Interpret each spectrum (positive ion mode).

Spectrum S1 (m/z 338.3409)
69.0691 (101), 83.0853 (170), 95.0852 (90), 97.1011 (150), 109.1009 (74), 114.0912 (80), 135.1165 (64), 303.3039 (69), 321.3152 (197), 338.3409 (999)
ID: Level 3: C22H43NO | [M+H]+ | FA 22:1 amide or isomer. Compound class: fatty acid amide. Eluted at 20.1 min.
Peak formulas, by exact mass: 338.3409 precursor; 321.3152 C22H41O+; 303.3039 C22H39+; 135.1165 C10H15+; 114.0912 C6H12NO+; 109.1009 C8H13+; 97.1011 C7H13+; 95.0852 C7H11+; 83.0853 C6H11+; 69.0691 C5H9+

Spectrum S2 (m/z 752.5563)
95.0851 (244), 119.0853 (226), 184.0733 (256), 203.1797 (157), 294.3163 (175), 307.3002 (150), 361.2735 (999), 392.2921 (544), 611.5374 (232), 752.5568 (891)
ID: The ion is C43H79NO7P+. Class: Glycerophospholipids. Eluted at 19.4 min.
Peak formulas, by exact mass: 752.5568 precursor; 611.5374 C41H71O3+; 361.2735 C23H37O3+; 307.3002 C21H39O+; 294.3163 C20H40N+; 203.1797 C15H23+; 119.0853 C9H11+; 95.0851 C7H11+

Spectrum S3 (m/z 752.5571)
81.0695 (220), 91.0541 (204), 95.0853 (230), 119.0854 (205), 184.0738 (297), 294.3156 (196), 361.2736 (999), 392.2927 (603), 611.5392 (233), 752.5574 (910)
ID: The ion is C43H79NO7P+. Class: Glycerophospholipids. Eluted at 19.4 min.
Peak formulas, by exact mass: 752.5574 precursor; 611.5392 C41H71O3+; 361.2736 C23H37O3+; 294.3156 C20H40N+; 119.0854 C9H11+; 95.0853 C7H11+; 91.0541 C7H7+; 81.0695 C6H9+

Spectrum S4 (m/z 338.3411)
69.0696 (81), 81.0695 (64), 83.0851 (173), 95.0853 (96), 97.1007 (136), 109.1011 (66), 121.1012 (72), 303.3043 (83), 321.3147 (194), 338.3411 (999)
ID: [M+H]+ of C22H43NO. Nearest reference: FA 22:1 amide; the fit is partial. Double-bond position and branching are not determined. Compound class: fatty acid amide. Eluted at 19.3 min.
Peak formulas, by exact mass: 338.3411 precursor; 321.3147 C22H41O+; 303.3043 C22H39+; 121.1012 C9H13+; 109.1011 C8H13+; 97.1007 C7H13+; 95.0853 C7H11+; 83.0851 C6H11+; 81.0695 C6H9+; 69.0696 C5H9+

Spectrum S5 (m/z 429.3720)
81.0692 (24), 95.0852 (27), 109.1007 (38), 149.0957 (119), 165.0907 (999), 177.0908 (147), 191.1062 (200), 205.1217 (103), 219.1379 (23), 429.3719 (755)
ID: The ion is C29H49O2+. Class: Prenol lipids. Eluted at 20.2 min.
Peak formulas, by exact mass: 429.3719 precursor; 205.1217 C13H17O2+; 191.1062 C12H15O2+; 177.0908 C11H13O2+; 165.0907 C10H13O2+; 149.0957 C10H13O+

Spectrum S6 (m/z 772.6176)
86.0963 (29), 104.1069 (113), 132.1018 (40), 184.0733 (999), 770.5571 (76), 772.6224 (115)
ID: Lipid: PC O-36:2 (C44H86NO7P, [M+H]+). Eluted at 20.1 min.
Peak formulas, by exact mass: 772.6224 precursor; 132.1018 C6H14NO2+; 104.1069 C5H14NO+

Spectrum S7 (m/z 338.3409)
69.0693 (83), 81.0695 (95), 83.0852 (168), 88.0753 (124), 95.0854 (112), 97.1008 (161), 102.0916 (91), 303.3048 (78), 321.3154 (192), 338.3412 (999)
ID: C22H43NO, [M+H]+: FA 22:1 amide or an isomer (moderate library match). The chain is known only by its carbons and double bonds. Class: fatty acid amide. Eluted at 20.1 min.
Peak formulas, by exact mass: 338.3412 precursor; 321.3154 C22H41O+; 303.3048 C22H39+; 97.1008 C7H13+; 95.0854 C7H11+; 83.0852 C6H11+; 81.0695 C6H9+; 69.0693 C5H9+

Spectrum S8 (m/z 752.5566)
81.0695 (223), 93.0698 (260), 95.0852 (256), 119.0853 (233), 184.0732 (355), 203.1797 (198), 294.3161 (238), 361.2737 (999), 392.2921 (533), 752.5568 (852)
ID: The ion is C43H79NO7P+. Class: Glycerophospholipids. Eluted at 19.3 min.
Peak formulas, by exact mass: 752.5568 precursor; 361.2737 C23H37O3+; 294.3161 C20H40N+; 203.1797 C15H23+; 119.0853 C9H11+; 95.0852 C7H11+; 93.0698 C7H9+; 81.0695 C6H9+

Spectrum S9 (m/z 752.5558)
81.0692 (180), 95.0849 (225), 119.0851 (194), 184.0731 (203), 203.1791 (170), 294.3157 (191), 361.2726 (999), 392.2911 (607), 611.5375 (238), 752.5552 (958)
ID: The ion is C43H79NO7P+. Class: Glycerophospholipids. Eluted at 19.6 min.
Peak formulas, by exact mass: 752.5552 precursor; 611.5375 C41H71O3+; 392.2911 C20H43NO4P+; 361.2726 C23H37O3+; 294.3157 C20H40N+; 203.1791 C15H23+; 119.0851 C9H11+; 95.0849 C7H11+; 81.0692 C6H9+

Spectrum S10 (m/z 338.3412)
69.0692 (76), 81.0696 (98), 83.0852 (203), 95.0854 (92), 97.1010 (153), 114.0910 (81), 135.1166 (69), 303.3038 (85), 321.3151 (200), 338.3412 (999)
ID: [M+H]+ of C22H43NO. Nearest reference: FA 22:1 amide; the fit is partial. The chain is known only by its carbons and double bonds. Class: fatty acid amide. Eluted at 19.3 min.
Peak formulas, by exact mass: 338.3412 precursor; 321.3151 C22H41O+; 303.3038 C22H39+; 135.1166 C10H15+; 114.0910 C6H12NO+; 97.1010 C7H13+; 95.0854 C7H11+; 83.0852 C6H11+; 81.0696 C6H9+; 69.0692 C5H9+

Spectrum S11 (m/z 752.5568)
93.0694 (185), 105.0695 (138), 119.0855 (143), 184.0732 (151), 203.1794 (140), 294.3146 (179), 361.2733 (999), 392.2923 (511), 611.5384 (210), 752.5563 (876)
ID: The ion is C43H79NO7P+. Class: Glycerophospholipids. Eluted at 19.9 min.
Peak formulas, by exact mass: 752.5563 precursor; 611.5384 C41H71O3+; 361.2733 C23H37O3+; 294.3146 C20H40N+; 203.1794 C15H23+; 119.0855 C9H11+; 105.0695 C8H9+; 93.0694 C7H9+

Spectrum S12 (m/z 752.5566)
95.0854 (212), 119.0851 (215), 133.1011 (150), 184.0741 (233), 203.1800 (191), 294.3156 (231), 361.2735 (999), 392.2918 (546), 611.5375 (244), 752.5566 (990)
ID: The ion is C43H79NO7P+. Class: Glycerophospholipids. Eluted at 18.9 min.
Peak formulas, by exact mass: 752.5566 precursor; 611.5375 C41H71O3+; 361.2735 C23H37O3+; 294.3156 C20H40N+; 203.1800 C15H23+; 133.1011 C10H13+; 119.0851 C9H11+; 95.0854 C7H11+

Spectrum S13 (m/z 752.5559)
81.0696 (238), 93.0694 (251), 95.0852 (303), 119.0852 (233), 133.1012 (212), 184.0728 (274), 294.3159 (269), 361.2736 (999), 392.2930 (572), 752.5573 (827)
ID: The ion is C43H79NO7P+. Class: Glycerophospholipids. Eluted at 19.6 min.
Peak formulas, by exact mass: 752.5573 precursor; 361.2736 C23H37O3+; 294.3159 C20H40N+; 133.1012 C10H13+; 119.0852 C9H11+; 95.0852 C7H11+; 93.0694 C7H9+; 81.0696 C6H9+

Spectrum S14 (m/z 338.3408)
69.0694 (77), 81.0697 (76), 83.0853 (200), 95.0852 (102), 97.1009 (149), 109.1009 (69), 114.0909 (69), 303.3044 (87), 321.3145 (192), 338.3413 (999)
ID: C22H43NO, [M+H]+: FA 22:1 amide or an isomer (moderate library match). The chain is known only by its carbons and double bonds. (fatty acid amide). Eluted at 19.6 min.
Peak formulas, by exact mass: 338.3413 precursor; 321.3145 C22H41O+; 303.3044 C22H39+; 114.0909 C6H12NO+; 109.1009 C8H13+; 97.1009 C7H13+; 95.0852 C7H11+; 83.0853 C6H11+; 81.0697 C6H9+; 69.0694 C5H9+

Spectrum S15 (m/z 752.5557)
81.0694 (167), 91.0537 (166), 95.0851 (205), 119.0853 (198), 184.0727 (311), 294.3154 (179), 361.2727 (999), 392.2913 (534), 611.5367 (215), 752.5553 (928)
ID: The ion is C43H79NO7P+. Class: Glycerophospholipids. Eluted at 19.1 min.
Peak formulas, by exact mass: 752.5553 precursor; 611.5367 C41H71O3+; 361.2727 C23H37O3+; 294.3154 C20H40N+; 119.0853 C9H11+; 95.0851 C7H11+; 91.0537 C7H7+; 81.0694 C6H9+

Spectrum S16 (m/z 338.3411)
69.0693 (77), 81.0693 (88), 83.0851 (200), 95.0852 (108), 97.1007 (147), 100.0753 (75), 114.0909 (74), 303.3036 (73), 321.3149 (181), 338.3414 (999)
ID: C22H43NO, [M+H]+: FA 22:1 amide or an isomer (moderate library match). Double-bond position and branching are not determined. Compound class: fatty acid amide. Eluted at 19.3 min.
Peak formulas, by exact mass: 338.3414 precursor; 321.3149 C22H41O+; 303.3036 C22H39+; 114.0909 C6H12NO+; 100.0753 C5H10NO+; 97.1007 C7H13+; 95.0852 C7H11+; 83.0851 C6H11+; 81.0693 C6H9+; 69.0693 C5H9+

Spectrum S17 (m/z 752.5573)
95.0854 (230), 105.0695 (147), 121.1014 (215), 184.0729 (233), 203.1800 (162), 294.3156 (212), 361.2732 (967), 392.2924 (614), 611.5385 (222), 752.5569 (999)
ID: The ion is C43H79NO7P+. Class: Glycerophospholipids. Eluted at 18.9 min.
Peak formulas, by exact mass: 752.5569 precursor; 611.5385 C41H71O3+; 361.2732 C23H37O3+; 294.3156 C20H40N+; 203.1800 C15H23+; 121.1014 C9H13+; 105.0695 C8H9+; 95.0854 C7H11+

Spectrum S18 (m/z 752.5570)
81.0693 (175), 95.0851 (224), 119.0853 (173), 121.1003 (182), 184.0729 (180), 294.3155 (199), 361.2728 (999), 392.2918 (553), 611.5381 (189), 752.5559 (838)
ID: The ion is C43H79NO7P+. Class: Glycerophospholipids. Eluted at 19.6 min.
Peak formulas, by exact mass: 752.5559 precursor; 611.5381 C41H71O3+; 361.2728 C23H37O3+; 294.3155 C20H40N+; 121.1003 C9H13+; 119.0853 C9H11+; 95.0851 C7H11+; 81.0693 C6H9+

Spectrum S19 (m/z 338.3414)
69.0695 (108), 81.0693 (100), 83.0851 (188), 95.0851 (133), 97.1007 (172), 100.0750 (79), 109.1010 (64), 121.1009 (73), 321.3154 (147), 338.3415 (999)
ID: Level 3: C22H43NO | [M+H]+ | FA 22:1 amide or isomer. (fatty acid amide). Eluted at 19.8 min.
Peak formulas, by exact mass: 338.3415 precursor; 321.3154 C22H41O+; 121.1009 C9H13+; 109.1010 C8H13+; 100.0750 C5H10NO+; 97.1007 C7H13+; 95.0851 C7H11+; 83.0851 C6H11+; 81.0693 C6H9+; 69.0695 C5H9+

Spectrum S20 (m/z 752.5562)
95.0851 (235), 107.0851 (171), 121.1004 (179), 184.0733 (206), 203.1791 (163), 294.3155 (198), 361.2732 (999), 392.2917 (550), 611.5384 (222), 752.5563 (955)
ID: The ion is C43H79NO7P+. Class: Glycerophospholipids. Eluted at 19.9 min.
Peak formulas, by exact mass: 752.5563 precursor; 611.5384 C41H71O3+; 361.2732 C23H37O3+; 294.3155 C20H40N+; 203.1791 C15H23+; 121.1004 C9H13+; 107.0851 C8H11+; 95.0851 C7H11+

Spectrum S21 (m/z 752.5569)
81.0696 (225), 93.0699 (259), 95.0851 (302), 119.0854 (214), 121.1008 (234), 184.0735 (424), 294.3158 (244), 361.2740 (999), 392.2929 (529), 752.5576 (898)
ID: The ion is C43H79NO7P+. Class: Glycerophospholipids. Eluted at 19.1 min.
Peak formulas, by exact mass: 752.5576 precursor; 361.2740 C23H37O3+; 294.3158 C20H40N+; 121.1008 C9H13+; 119.0854 C9H11+; 95.0851 C7H11+; 93.0699 C7H9+; 81.0696 C6H9+

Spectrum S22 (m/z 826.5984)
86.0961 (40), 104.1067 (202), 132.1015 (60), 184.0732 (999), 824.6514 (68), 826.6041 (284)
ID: No confident match or formula. Eluted at 20.1 min.

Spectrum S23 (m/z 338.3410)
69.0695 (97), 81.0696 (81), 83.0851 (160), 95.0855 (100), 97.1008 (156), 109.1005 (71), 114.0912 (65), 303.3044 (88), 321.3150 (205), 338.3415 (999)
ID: [M+H]+ of C22H43NO. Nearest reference: FA 22:1 amide; the fit is partial. The chain is known only by its carbons and double bonds. Compound class: fatty acid amide. Eluted at 19.8 min.
Peak formulas, by exact mass: 338.3415 precursor; 321.3150 C22H41O+; 303.3044 C22H39+; 114.0912 C6H12NO+; 109.1005 C8H13+; 97.1008 C7H13+; 95.0855 C7H11+; 83.0851 C6H11+; 81.0696 C6H9+; 69.0695 C5H9+

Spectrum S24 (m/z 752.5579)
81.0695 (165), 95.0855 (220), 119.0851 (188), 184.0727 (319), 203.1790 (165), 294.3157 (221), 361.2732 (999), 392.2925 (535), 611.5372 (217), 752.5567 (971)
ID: The ion is C43H79NO7P+. Class: Glycerophospholipids. Eluted at 19.1 min.
Peak formulas, by exact mass: 752.5567 precursor; 611.5372 C41H71O3+; 361.2732 C23H37O3+; 294.3157 C20H40N+; 203.1790 C15H23+; 119.0851 C9H11+; 95.0855 C7H11+; 81.0695 C6H9+

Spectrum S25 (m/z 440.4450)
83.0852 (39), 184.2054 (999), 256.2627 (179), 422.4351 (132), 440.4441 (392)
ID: Likely formula C28H57NO2 ([M+H]+, ion C28H58NO2+). Eluted at 20.1 min.
Peak formulas, by exact mass: 440.4441 precursor; 422.4351 C28H56NO+; 256.2627 C16H34NO+; 184.2054 C12H26N+

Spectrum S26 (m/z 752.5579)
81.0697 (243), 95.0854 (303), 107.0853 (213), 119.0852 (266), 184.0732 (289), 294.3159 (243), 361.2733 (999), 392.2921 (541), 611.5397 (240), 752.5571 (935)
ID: The ion is C43H79NO7P+. Class: Glycerophospholipids. Eluted at 18.8 min.
Peak formulas, by exact mass: 752.5571 precursor; 611.5397 C41H71O3+; 361.2733 C23H37O3+; 294.3159 C20H40N+; 119.0852 C9H11+; 107.0853 C8H11+; 95.0854 C7H11+; 81.0697 C6H9+

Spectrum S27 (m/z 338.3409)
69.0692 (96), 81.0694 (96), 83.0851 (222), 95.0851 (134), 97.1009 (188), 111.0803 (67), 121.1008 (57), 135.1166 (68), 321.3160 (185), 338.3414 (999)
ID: Level 3: C22H43NO | [M+H]+ | FA 22:1 amide or isomer. The chain is known only by its carbons and double bonds. (fatty acid amide). Eluted at 19.5 min.
Peak formulas, by exact mass: 338.3414 precursor; 321.3160 C22H41O+; 135.1166 C10H15+; 121.1008 C9H13+; 111.0803 C7H11O+; 97.1009 C7H13+; 95.0851 C7H11+; 83.0851 C6H11+; 81.0694 C6H9+; 69.0692 C5H9+

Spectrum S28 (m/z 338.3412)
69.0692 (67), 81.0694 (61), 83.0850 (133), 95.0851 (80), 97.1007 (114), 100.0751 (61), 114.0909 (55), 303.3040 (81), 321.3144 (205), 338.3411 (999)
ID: Lipid FA 22:1 amide (C22H43NO, [M+H]+), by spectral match. Belongs to fatty acid amide. Eluted at 18.8 min.
Peak formulas, by exact mass: 338.3411 precursor; 321.3144 C22H41O+; 303.3040 C22H39+; 114.0909 C6H12NO+; 100.0751 C5H10NO+; 97.1007 C7H13+; 95.0851 C7H11+; 83.0850 C6H11+; 81.0694 C6H9+; 69.0692 C5H9+

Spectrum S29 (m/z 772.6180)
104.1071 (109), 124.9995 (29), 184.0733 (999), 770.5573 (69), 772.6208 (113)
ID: Likely formula C44H86NO7P ([M+H]+, ion C44H87NO7P+). Class: Glycerophospholipids. Eluted at 20.1 min.
Peak formulas, by exact mass: 772.6208 precursor; 104.1071 C5H14NO+

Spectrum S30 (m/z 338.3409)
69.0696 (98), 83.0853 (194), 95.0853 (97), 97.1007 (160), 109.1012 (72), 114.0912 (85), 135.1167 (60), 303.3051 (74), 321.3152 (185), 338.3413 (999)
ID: Tentative: FA 22:1 amide (C22H43NO, [M+H]+). Double-bond position and branching are not determined. Belongs to fatty acid amide. Eluted at 19.8 min.
Peak formulas, by exact mass: 338.3413 precursor; 321.3152 C22H41O+; 303.3051 C22H39+; 135.1167 C10H15+; 114.0912 C6H12NO+; 109.1012 C8H13+; 97.1007 C7H13+; 95.0853 C7H11+; 83.0853 C6H11+; 69.0696 C5H9+

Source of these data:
Organism: Orbicella faveolata
Acquired on: impact II
Preparation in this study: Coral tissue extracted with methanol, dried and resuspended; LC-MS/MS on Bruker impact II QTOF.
This injection: treatment: amoxicillin; time: Fall; material: coral tissue extract; health: SCTLD present; setting: Sand
Dataset: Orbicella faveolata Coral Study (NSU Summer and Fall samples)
